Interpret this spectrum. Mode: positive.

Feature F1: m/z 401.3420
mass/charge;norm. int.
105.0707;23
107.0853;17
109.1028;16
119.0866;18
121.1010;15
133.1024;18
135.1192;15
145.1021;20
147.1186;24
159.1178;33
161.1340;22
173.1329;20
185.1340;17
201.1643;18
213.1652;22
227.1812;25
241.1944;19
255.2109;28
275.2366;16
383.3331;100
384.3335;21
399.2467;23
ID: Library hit: 5beta-Cholestane-3alpha,7alpha,12alpha,26-tetrol; C27H48O4; [M+H-2H2O]+; CC(CO)CCCC(C)C1CCC2C3C(O)CC4CC(O)CCC4(C)C3CC(O)C12C. Compound class: Lipids and lipid-like molecules > Steroids and steroid derivatives. Retention 5.5 min.
Fragment ions: 105.0707 C8H9+ | 107.0853 C8H11+ | 109.1028 C8H13+ | 119.0866 C9H11+ | 121.1010 C9H13+ | 133.1024 C10H13+ | 145.1021 C11H13+ | 147.1186 C11H15+ | 159.1178 C12H15+ | 161.1340 C12H17+ | 173.1329 C13H17+ | 185.1340 C14H17+ | 201.1643 C15H21+ | 213.1652 C16H21+ | 227.1812 C17H23+ | 255.2109 C19H27+ | 275.2366 C19H31O+ | 383.3331 C27H43O+ (loss of H2O)

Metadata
Organism or sample type: Ceratotherium simum simum
Mass spectrometer: maXis
Study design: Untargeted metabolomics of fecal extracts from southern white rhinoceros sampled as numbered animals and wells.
Extract: methanol
Material: feces
Method: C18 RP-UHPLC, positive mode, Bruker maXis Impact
Title: SD Zoo - TheWilds - Maxis
